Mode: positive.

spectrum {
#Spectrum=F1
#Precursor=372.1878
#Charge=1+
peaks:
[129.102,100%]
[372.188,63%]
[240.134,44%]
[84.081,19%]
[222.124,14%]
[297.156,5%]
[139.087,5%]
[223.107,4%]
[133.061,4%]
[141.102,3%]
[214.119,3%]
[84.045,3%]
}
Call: Fragment formulas: 240.134 C11H18N3O3+, 129.102 C6H13N2O+. Likely formula C15H25N5O6 ([M+H]+, ion C15H26N5O6+). Likely class: Polypeptides. Confidence 0.97. Elutes at 0.9 min. Energy setting: 32.
Possible structures for C15H25N5O6 [M+H]+ (probability): NCCCCC(NC(=O)C1CCC(=O)N1)C(=O)NCC(=O)NCC(=O)O (in silico) 20% | other 80%

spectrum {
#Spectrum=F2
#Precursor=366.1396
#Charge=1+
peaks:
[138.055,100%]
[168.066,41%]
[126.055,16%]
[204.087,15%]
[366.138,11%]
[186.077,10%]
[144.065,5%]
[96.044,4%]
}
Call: Fragments: 204.087 C8H14NO5+, 168.066 C8H10NO3+, 138.055 C7H8NO2+, 126.055 C6H8NO2+. The ion is C14H24NO10+. Likely class: Organooxygen compounds. Confidence 1.00. Elutes at 0.9 min. Energy setting: 32.

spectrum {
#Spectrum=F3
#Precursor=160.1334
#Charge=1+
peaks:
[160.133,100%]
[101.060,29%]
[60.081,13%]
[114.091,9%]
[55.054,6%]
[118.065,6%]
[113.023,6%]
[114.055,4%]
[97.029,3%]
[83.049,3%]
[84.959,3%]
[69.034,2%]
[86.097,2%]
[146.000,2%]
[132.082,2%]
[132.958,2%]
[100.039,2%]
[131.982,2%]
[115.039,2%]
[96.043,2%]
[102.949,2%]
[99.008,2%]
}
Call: Fragment formulas: 114.091 C6H12NO+, 101.060 C5H9O2+, 60.081 C3H10N+. The ion is C8H18NO2+. Confidence 1.00. Elutes at 0.9 min. Energy setting: 32.

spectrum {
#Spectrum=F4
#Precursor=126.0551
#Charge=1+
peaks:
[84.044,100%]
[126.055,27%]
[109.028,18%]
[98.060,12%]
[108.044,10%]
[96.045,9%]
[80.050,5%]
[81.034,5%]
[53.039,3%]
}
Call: Fragment formulas: 109.028 C6H5O2+, 84.044 C4H6NO+. The ion is C6H8NO2+. Possibly formed in the source. Confidence 1.00. Elutes at 0.9 min. Energy setting: 32.

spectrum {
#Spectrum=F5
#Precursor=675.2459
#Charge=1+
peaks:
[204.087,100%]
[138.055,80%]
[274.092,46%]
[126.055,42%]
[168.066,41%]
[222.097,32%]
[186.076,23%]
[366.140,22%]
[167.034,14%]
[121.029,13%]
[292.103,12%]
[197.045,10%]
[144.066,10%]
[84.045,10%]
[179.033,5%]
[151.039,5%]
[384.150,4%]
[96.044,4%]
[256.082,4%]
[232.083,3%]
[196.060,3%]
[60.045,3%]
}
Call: Peaks explained: 274.092 C11H16NO7+, 204.087 C8H14NO5+, 138.055 C7H8NO2+. [M+H]+ of 3'-SLN (C25H42N2O19); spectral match. CC(=O)NC1C(O)OC(CO)C(OC2OC(CO)C(O)C(OC3(C(=O)O)CC(O)C(NC(C)=O)C(C(O)C(O)CO)O3)C2O)C1O The isomer 6'-SLN (CC(=O)NC1C(O)OC(CO)C(OC2OC(COC3(C(=O)O)CC(O)C(NC(C)=O)C(C(O)C(O)CO)O3)C(O)C(O)C2O)C1O) fits about as well. (Organooxygen compounds). Elutes at 0.9 min. Energy setting: 32.

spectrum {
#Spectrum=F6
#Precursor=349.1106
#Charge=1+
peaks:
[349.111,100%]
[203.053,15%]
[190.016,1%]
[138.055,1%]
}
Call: The ion is C12H22NaO10+. Confidence 0.99. Elutes at 0.9 min. Energy setting: 32.
Possible structures for C12H22O10 [M+Na]+ (probability): Neohesperidose, CC1OC(OC2C(O)OC(CO)C(O)C2O)C(O)C(O)C1O 34% | Robinose, CC1OC(OCC2OC(O)C(O)C(O)C2O)C(O)C(O)C1O 9% | beta-Glcp-(1->3)-Fucp, CC1OC(O)C(O)C(OC2OC(CO)C(O)C(O)C2O)C1O 5% | other 52%

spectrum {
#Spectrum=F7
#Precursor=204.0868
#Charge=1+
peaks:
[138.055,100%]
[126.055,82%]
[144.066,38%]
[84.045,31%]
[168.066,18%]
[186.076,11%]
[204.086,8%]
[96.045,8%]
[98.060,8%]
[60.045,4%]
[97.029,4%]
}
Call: The ion is C8H14NO5+. Likely class: Organooxygen compounds. Confidence 1.00. Elutes at 0.9 min. Energy setting: 32.

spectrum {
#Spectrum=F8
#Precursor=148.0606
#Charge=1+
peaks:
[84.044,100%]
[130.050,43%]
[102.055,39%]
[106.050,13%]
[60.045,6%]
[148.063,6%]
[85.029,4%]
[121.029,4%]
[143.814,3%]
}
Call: Fragment formulas: 130.050 C5H8NO3+, 102.055 C4H8NO2+, 84.044 C4H6NO+. Best structure, with high confidence: glutamic acid, NC(CCC(=O)O)C(=O)O (C5H9NO4, [M+H]+). Likely class: Carboxylic acids and derivatives. Confidence 0.92. Elutes at 0.9 min. Energy setting: 32.
Possible structures for C5H9NO4 [M+H]+ (probability): glutamic acid, NC(CCC(=O)O)C(=O)O 92% | other 8%

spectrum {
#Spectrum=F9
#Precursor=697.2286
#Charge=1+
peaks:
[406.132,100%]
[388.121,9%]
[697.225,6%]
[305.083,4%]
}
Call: Assigned ions: 406.132 C14H25NNaO11+, 388.121 C14H23NNaO10+, 305.083 C7H17N2O11+. [M+Na]+ of C25H42N2O19: 6'-SLN, CC(=O)NC1C(O)OC(CO)C(OC2OC(COC3(C(=O)O)CC(O)C(NC(C)=O)C(C(O)C(O)CO)O3)C(O)C(O)C2O)C1O, or an isomer much like it. Likely class: Organooxygen compounds. Confidence 1.00. Elutes at 0.9 min. Energy setting: 32.
Possible structures for C25H42N2O19 [M+Na]+ (probability): CC(=O)NC1C(O)OC(COC2(C(=O)O)CC(O)C(NC(C)=O)C(C(O)C(O)CO)O2)C(OC2OC(CO)C(O)C(O)C2O)C1O 7% | 3'-SLN, CC(=O)NC1C(O)OC(CO)C(OC2OC(CO)C(O)C(OC3(C(=O)O)CC(O)C(NC(C)=O)C(C(O)C(O)CO)O3)C2O)C1O 7% | CC(=O)NC1C(O)OC(CO)C(OC2OC(CO)C(OC3(C(=O)O)CC(O)C(NC(C)=O)C(C(O)C(O)CO)O3)C(O)C2O)C1O 7% | 6'-SLN, CC(=O)NC1C(O)OC(CO)C(OC2OC(COC3(C(=O)O)CC(O)C(NC(C)=O)C(C(O)C(O)CO)O3)C(O)C(O)C2O)C1O 6% | Adgggg, CC(=O)NC1C(O)CC(OC2C(O)C(CO)OC(OC3C(O)C(CO)OC(O)C3NC(C)=O)C2O)(C(=O)O)OC1C(O)C(O)CO 4% | other 69%

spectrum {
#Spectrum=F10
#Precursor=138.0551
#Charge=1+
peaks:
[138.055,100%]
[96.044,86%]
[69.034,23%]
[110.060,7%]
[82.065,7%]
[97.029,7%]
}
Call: Main product ions: 96.044 C5H6NO+, 69.034 C4H5O+. The ion is C7H8NO2+. Possibly formed in the source. Confidence 1.00. Elutes at 0.9 min. Energy setting: 32.

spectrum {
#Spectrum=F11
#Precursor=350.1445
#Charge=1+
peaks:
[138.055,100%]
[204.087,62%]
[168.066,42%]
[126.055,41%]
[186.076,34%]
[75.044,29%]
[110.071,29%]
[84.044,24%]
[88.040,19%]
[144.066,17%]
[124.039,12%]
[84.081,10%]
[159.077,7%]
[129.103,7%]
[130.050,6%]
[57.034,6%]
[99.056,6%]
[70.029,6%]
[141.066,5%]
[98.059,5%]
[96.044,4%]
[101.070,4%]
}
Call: Assigned ions: 204.087 C8H14NO5+, 168.066 C8H10NO3+, 138.055 C7H8NO2+. The ion is C14H24NO9+. Confidence 1.00. Elutes at 0.9 min. Energy setting: 32.

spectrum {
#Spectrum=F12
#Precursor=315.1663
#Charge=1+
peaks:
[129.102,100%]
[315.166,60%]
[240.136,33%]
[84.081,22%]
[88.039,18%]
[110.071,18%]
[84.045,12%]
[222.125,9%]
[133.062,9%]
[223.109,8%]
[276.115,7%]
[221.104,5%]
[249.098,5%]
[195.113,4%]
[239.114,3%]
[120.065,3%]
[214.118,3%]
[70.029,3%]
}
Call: Fragments: 129.102 C6H13N2O+, 88.039 C3H6NO2+, 84.081 C5H10N+. The ion is C13H23N4O5+. Confidence 0.94. Elutes at 0.9 min. Energy setting: 32.
Possible structures (probability): Glu-Lys-Gly, NCCCCC(NC(=O)C(N)CCC(=O)O)C(=O)NCC(=O)O as [M+H-H2O]+ 18% | NCCCCC(NC(=O)C1CCC(=O)N1)C(=O)NCC(=O)O as [M+H]+ (in silico) 4% | other 78%

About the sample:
Source: Homo sapiens
Acquired on: Thermo Q Exactive HF-X Orbitrap
Birth outcome: Live birth
Material: seminal plasma
Clinical group: low semen quality
Sample: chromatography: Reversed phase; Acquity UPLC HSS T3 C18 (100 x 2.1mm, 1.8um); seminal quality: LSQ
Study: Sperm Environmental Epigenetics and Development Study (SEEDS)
